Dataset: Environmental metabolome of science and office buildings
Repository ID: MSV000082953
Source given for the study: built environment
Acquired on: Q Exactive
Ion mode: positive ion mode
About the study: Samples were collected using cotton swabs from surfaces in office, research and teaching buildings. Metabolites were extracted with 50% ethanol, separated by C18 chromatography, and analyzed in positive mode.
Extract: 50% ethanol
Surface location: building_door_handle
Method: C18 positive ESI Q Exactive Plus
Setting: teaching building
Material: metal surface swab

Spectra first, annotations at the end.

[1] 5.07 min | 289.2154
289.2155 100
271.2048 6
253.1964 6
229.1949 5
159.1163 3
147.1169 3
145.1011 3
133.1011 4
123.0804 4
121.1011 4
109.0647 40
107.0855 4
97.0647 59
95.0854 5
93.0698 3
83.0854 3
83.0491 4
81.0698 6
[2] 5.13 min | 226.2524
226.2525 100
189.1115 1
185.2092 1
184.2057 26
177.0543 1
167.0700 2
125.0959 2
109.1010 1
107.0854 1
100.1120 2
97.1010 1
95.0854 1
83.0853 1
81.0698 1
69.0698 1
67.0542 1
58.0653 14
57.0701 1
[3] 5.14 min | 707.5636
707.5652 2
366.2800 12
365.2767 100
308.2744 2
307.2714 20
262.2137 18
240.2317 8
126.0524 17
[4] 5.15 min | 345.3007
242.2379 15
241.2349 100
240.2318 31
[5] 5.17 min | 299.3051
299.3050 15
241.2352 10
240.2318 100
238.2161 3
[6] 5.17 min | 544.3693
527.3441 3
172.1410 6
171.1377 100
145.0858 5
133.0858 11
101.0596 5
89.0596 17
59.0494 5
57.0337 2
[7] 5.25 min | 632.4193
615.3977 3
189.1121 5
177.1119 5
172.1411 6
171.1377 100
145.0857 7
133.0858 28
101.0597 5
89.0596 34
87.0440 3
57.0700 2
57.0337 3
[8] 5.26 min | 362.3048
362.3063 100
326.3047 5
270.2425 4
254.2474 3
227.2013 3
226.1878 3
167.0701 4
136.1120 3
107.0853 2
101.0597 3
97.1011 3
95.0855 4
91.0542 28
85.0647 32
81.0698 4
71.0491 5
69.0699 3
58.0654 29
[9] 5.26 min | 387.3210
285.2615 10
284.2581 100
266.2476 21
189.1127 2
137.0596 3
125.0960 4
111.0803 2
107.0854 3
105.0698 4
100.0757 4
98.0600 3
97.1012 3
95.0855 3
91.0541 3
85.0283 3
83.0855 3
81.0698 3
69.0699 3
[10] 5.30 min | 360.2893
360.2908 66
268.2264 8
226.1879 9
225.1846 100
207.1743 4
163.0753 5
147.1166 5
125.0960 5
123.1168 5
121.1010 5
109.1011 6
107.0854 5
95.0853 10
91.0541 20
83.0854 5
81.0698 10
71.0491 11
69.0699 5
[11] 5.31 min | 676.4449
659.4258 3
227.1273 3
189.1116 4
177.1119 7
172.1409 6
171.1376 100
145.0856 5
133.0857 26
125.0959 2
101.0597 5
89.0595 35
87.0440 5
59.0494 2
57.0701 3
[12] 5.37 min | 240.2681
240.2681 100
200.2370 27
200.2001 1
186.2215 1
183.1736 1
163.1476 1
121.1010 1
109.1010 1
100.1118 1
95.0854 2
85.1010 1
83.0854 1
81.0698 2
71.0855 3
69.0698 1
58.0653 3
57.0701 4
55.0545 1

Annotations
1 (289.2154): C19H29O2+; most likely C19H28O2 as [M+H]+. No structure assigned.
Structure candidates for C19H28O2 [M+H]+, most likely first: Testosterone, CC12CCC(=O)C=C1CCC1C2CCC2(C)C(O)CCC12 0.28 | Benorterone, CC12CCC(=O)C=C1CC1C2CCC2(C)C1CCC2(C)O 0.07 | CC12CC(=O)C=C1CCC1C2CCC2(C)C1CCC2(C)O 0.04 | CC12CCCC1C1C(O)CC3=CC(=O)CCC3(C)C1CC2 0.04 | other 0.57
2 (226.2524): Ion formula C15H32N+; adduct and structure open. Likely class: Organonitrogen compounds.
Structure candidates for C15H32N [M]+, most likely first: decyl-dimethyl-prop-2-enylazanium, C=CC[N+](C)(C)CCCCCCCCCC 0.26 | other 0.74
3 (707.5636): Ion formula C38H76N4NaO6+; adduct and structure open. Likely class: Carboxylic acids and derivatives.
4 (345.3007): No confident match or formula.
5 (299.3051): C18H39N2O+; most likely C18H39N2O as [M]+. No structure assigned.
Structure candidates for C18H39N2O [M]+, most likely first: 3-(dodecanoylamino)propyl-trimethylazanium, CCCCCCCCCCCC(=O)NCCC[N+](C)(C)C 0.43 | other 0.57
6 (544.3693): C25H54NO11+; most likely C25H50O11 as [M+NH4]+. No structure assigned.
Structure candidates for C25H50O11 [M+NH4]+, most likely first: CCCCCCCC(=O)OCCOCCOCCOCC(O)COCCOCCOCCOCCO (in silico) 0.14 | CCCCCCCC(=O)OCCOCC(O)COCCOCCOCCOCCOCCOCCO (in silico) 0.04 | CCCCCCCC(=O)OCCOCCOCCOCCOCC(O)COCCOCCOCCO (in silico) 0.03 | other 0.79
7 (632.4193): C29H62NO13+; most likely C29H58O13 as [M+NH4]+. No structure assigned. Likely class: Glycerolipids.
Structure candidates for C29H58O13 [M+NH4]+, most likely first: CCCCCCCC(=O)OCCOCCOCCOCCOCCOCC(O)COCCOCCOCCOCCO (in silico) 0.09 | CCCCCCCC(=O)OCCOCCOCCOCCOCCOCCOCCOCCOCCOCC(O)CO (in silico) 0.06 | other 0.85
8 (362.3048): C23H40NO2+; most likely C23H40NO2 as [M]+. No structure assigned. Likely class: Benzene and substituted derivatives.
Structure candidates for C23H40NO2 [M]+, most likely first: C[N+](C)(CCCCCCCCCCCCCC(=O)O)Cc1ccccc1 0.25 | other 0.75
9 (387.3210): C21H43N2O4+; most likely C21H42N2O4 as [M+H]+. No structure assigned. Likely class: Carboxylic acids and derivatives.
Structure candidates for C21H42N2O4 [M+H]+, most likely first: CCCCCCCCCCCC(O)CC(=O)NCCC[N+](C)(C)CC(=O)[O-] (in silico) 0.07 | C[N+](C)(CCCNC(=O)CCCCCCCCCCCCCO)CC(=O)[O-] (in silico) 0.03 | other 0.90
10 (360.2893): Ion formula C23H38NO2+; adduct and structure open. Likely class: Benzene and substituted derivatives.
11 (676.4449): C31H66NO14+; most likely C31H62O14 as [M+NH4]+. No structure assigned. Likely class: Glycerolipids.
Structure candidates for C31H62O14 [M+NH4]+, most likely first: CCCCCCCC(=O)OCCOCCOCCOCCOCCOCCOCC(O)COCCOCCOCCOCCO (in silico) 0.11 | CCCCCCCC(=O)OCCOCCOCCOCCOCCOCCOCCOCCOCCOCCOCC(O)CO (in silico) 0.04 | CCCCCCCC(=O)OCCOCCOCCOCCOCCOCCOCCOCC(O)COCCOCCOCCO (in silico) 0.03 | other 0.82
12 (240.2681): Ion formula C16H34N+; adduct and structure open.
